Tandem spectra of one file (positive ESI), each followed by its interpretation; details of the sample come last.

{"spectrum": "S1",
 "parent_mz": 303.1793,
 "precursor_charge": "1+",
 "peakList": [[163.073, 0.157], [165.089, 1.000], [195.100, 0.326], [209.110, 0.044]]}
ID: The ion is C11H23N6O4+. Estimated probability 0.90. RT = 1.9 min.
Peak formulas, by exact mass: 195.100 C9H13N3O2+•; 163.073 C6H7N6+

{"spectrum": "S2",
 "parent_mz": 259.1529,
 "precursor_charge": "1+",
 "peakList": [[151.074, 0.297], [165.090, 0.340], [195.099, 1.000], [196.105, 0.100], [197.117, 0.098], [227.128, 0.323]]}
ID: Ion C9H19N6O3+, likely [M+H]+ of C9H18N6O3; structure open. Estimated probability 0.95. RT = 1.5 min.
Possible structures for C9H18N6O3 [M+H]+ (probability): COCNc1nc(NCOC)nc(NCOC)n1 (45%); COCNc1nc(N)nc(N(COC)COC)n1 (24%); not listed (31%)
Peak formulas, by exact mass: 195.099 C7H11N6O+ (loss of C2H8O2); 165.090 C8H11N3O+•; 151.074 C7H9N3O+•

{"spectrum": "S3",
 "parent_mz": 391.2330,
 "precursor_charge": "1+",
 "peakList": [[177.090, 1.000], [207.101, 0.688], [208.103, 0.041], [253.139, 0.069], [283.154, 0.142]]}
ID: [M+H]+ of Hexa(methoxymethyl)melamine (C15H30N6O6); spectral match. C(OC)N(COC)c1nc(N(COC)COC)nc(N(COC)COC)n1. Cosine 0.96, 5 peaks. RT = 2.7 min.
Peak formulas, by exact mass: 283.154 C13H21N3O4+•; 253.139 C9H21N2O6+

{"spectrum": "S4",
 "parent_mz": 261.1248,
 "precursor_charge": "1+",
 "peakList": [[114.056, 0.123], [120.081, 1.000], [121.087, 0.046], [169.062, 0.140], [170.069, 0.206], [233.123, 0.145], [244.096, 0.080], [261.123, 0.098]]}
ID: Tentative: cyclo(Phe-4-Hyp) (C14H16N2O3, [M+H]+), O=C1NC(Cc2ccccc2)C(=O)N2CC(O)CC12, or a close isomer. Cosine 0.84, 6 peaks. RT = 1.8 min.
Peak formulas, by exact mass: 261.123 C14H17N2O3+ precursor; 170.069 C7H10N2O3+•; 120.081 C8H10N+

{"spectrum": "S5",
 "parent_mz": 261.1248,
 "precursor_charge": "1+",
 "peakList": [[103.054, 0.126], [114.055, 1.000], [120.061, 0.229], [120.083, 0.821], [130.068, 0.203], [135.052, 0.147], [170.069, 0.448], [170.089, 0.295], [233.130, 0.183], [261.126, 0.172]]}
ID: Ion C14H17N2O3+, likely [M+H]+ of C14H16N2O3; structure open. Estimated probability 0.95. RT = 1.8 min.
Possible structures for C14H16N2O3 [M+H]+ (probability): cyclo(Phe-4-Hyp), O=C1C(Cc2ccccc2)N=C(O)C2CC(O)CN12 (27%); cyclo(-L-Phe-D-6-Hyp), O=C1C(Cc2ccccc2)N=C(O)C2(O)CCCN12 (7%); not listed (66%)
Peak formulas, by exact mass: 261.126 C14H17N2O3+ precursor; 233.130 C13H17N2O2+ (loss of CO); 170.069 C7H10N2O3+•; 114.055 C5H8NO2+; 103.054 C8H7+

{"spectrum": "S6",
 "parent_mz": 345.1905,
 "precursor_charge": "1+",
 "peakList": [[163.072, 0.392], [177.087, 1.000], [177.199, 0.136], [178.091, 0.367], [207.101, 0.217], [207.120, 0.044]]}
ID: The ion is C13H25N6O5+. Possibly formed in the source. Estimated probability 0.91. RT = 2.4 min

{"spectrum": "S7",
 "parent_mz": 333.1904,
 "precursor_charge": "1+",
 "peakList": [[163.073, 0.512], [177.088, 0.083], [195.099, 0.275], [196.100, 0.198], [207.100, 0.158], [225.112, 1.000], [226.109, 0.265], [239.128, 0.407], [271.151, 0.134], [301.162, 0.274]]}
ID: Ion C12H25N6O5+, likely [M+H]+ of C12H24N6O5; structure open. Estimated probability 0.94. RT = 2.1 min.
Possible structures for C12H24N6O5 [M+H]+ (probability): COCN(COC)c1nc(NCO)nc(N(COC)COC)n1 (47%); COCNc1nc(N(CO)COC)nc(N(COC)COC)n1 (30%); not listed (23%)
Peak formulas, by exact mass: 301.162 C11H21N6O4+ (loss of CH4O); 271.151 C10H19N6O3+ (loss of C2H6O2); 239.128 C11H17N3O3+•; 225.112 C10H15N3O3+•; 207.100 C10H13N3O2+•; 195.099 C9H13N3O2+•

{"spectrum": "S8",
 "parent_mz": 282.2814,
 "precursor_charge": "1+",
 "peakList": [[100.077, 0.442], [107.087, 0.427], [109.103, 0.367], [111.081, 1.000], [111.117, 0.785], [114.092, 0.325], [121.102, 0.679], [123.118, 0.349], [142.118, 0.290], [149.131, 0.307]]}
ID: The ion is C18H36NO+. Estimated probability 1.00. RT = 5.3 min.
Peak formulas, by exact mass: 149.131 C11H17+; 121.102 C9H13+; 114.092 C6H12NO+; 111.117 C8H15+; 111.081 C7H11O+

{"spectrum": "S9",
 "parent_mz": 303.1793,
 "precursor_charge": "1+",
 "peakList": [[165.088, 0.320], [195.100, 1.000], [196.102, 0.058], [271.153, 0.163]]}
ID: The ion is C11H23N6O4+. Estimated probability 0.90. RT = 2.0 min.
Peak formulas, by exact mass: 271.153 C10H19N6O3+ (loss of CH4O); 195.100 C9H13N3O2+•; 165.088 C6H9N6+

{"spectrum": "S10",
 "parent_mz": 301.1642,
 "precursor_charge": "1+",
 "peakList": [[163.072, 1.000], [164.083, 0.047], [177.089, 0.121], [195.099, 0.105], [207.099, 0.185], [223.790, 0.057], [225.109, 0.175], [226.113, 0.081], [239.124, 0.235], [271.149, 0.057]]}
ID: Ion C11H21N6O4+, likely [M+H]+ of C11H20N6O4; structure open. Estimated probability 0.92. RT = 2.1 min.
Possible structures (probability): COCNc1nc(N(CO)COC)nc(N(CO)COC)n1 as [M+H-H2O]+ (18%); COCNc1nc(NC(C)=O)nc(N(COC)COC)n1 as [M+H]+ (7%); COCN(CO)c1nc(NCO)nc(N(COC)COC)n1 as [M+H-H2O]+ (6%); COCNc1nc(N(C)COC)nc(N(C=O)COC)n1 as [M+H]+ (4%); not listed (65%)
Peak formulas, by exact mass: 271.149 C10H19N6O3+ (loss of CH2O); 239.124 C9H15N6O2+ (loss of C2H6O2); 225.109 C8H13N6O2+ (loss of C3H8O2); 207.099 C8H11N6O+ (loss of C3H10O3); 195.099 C7H11N6O+; 177.089 C9H11N3O+•

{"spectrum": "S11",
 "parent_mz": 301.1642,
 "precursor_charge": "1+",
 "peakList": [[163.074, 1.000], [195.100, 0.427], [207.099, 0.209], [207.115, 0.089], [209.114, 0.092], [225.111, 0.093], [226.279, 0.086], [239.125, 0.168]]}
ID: Ion C11H21N6O4+, likely [M+H]+ of C11H20N6O4; structure open. Estimated probability 0.92. RT = 2.1 min.
Possible structures (probability): COCNc1nc(N(CO)COC)nc(N(CO)COC)n1 as [M+H-H2O]+ (18%); COCNc1nc(NC(C)=O)nc(N(COC)COC)n1 as [M+H]+ (7%); COCN(CO)c1nc(NCO)nc(N(COC)COC)n1 as [M+H-H2O]+ (6%); COCNc1nc(N(C)COC)nc(N(C=O)COC)n1 as [M+H]+ (4%); not listed (65%)
Peak formulas, by exact mass: 239.125 C9H15N6O2+ (loss of C2H6O2); 209.114 C8H13N6O+ (loss of C3H8O3); 207.099 C8H11N6O+ (loss of C3H10O3)

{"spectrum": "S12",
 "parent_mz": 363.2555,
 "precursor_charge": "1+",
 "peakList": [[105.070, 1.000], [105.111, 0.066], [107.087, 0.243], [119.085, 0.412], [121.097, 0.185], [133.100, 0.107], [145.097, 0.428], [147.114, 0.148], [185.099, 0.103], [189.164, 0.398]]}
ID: The ion is C22H35O4+. Estimated probability 0.92. RT = 3.6 min.
Peak formulas, by exact mass: 189.164 C14H21+; 119.085 C9H11+; 105.070 C8H9+

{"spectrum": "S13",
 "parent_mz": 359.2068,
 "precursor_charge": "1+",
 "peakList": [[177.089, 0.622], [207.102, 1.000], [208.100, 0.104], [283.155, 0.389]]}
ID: The ion is C14H27N6O5+. Estimated probability 0.97. RT = 2.8 min.
Possible structures for C14H28N6O6 [M+H-H2O]+ (probability): COCN(CO)c1nc(N(COC)COC)nc(N(COC)COC)n1 (30%); not listed (70%)
Peak formulas, by exact mass: 177.089 C7H9N6+

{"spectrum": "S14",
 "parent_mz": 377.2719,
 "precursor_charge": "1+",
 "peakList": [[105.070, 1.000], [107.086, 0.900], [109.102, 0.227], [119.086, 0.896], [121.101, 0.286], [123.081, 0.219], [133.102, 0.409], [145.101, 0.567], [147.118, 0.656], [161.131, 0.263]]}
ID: Ion formula probably C23H37O4+. Estimated probability 0.84. RT = 3.7 min.
Peak formulas, by exact mass: 161.131 C12H17+; 145.101 C11H13+; 133.102 C10H13+; 123.081 C8H11O+; 121.101 C9H13+; 119.086 C9H11+; 107.086 C8H11+; 105.070 C8H9+

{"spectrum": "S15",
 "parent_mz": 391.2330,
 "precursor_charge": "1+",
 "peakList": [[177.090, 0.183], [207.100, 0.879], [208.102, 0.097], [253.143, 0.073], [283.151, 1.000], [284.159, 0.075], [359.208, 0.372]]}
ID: C15H30N6O6, seen as [M+H]+. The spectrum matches Hexa(methoxymethyl)melamine, COCN(COC)c1nc(N(COC)COC)nc(N(COC)COC)n1 (MSI level 2). RT = 2.8 min.
Peak formulas, by exact mass: 283.151 C13H21N3O4+•; 177.090 C11H13O2+

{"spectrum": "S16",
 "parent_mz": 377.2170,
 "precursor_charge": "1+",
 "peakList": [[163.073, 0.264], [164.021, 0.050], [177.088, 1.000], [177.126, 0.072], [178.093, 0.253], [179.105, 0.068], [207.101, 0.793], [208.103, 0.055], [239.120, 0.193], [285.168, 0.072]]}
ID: COCN(CO)c1nc(N(COC)COC)nc(N(COC)COC)n1; C14H28N6O6, [M+H]+. No standard was run. Estimated probability 0.90. RT = 2.5 min.
Possible structures for C14H28N6O6 [M+H]+ (probability): COCN(CO)c1nc(N(COC)COC)nc(N(COC)COC)n1 (90%); not listed (10%)

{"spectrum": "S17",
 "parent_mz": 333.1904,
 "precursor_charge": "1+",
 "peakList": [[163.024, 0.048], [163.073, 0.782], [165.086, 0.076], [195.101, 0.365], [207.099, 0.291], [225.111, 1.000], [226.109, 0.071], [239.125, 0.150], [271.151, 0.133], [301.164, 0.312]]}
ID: Ion C12H25N6O5+, likely [M+H]+ of C12H24N6O5; structure open. Estimated probability 0.96. RT = 2.1 min.
Possible structures for C12H24N6O5 [M+H]+ (probability): COCN(COC)c1nc(NCO)nc(N(COC)COC)n1 (47%); COCNc1nc(N(CO)COC)nc(N(COC)COC)n1 (30%); not listed (23%)
Peak formulas, by exact mass: 301.164 C11H21N6O4+ (loss of CH4O); 271.151 C10H19N6O3+ (loss of C2H6O2); 239.125 C9H15N6O2+ (loss of C3H10O3); 225.111 C10H15N3O3+•; 207.099 C10H13N3O2+•; 165.086 C5H13N2O4+; 163.073 C6H7N6+

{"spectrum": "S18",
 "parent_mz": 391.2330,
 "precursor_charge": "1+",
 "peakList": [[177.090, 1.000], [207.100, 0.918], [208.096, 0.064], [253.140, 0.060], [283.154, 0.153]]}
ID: C15H30N6O6, seen as [M+H]+. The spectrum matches Hexa(methoxymethyl)melamine, COCN(COC)c1nc(N(COC)COC)nc(N(COC)COC)n1 (MSI level 2). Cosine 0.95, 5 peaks. RT = 2.8 min.
Peak formulas, by exact mass: 283.154 C13H21N3O4+•; 253.140 C9H21N2O6+

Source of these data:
Organism or sample type: Salinispora mooreana
MS platform: 6520 Quadrupole Time-of-Flight LC/MS
Preparation in this study: Cultures grown in A1 medium, extracted with ethyl acetate at day 7 and 12; LC-MS on an Agilent 6520 Q-TOF, positive ionization.
Time: day 12
Medium: A1 medium
Setting: isolation site: Red sea
Extract: ethyl acetate
Strain: CNY_646
Study: Salinispora chemotyping project
Keywords: salinispora
Accession: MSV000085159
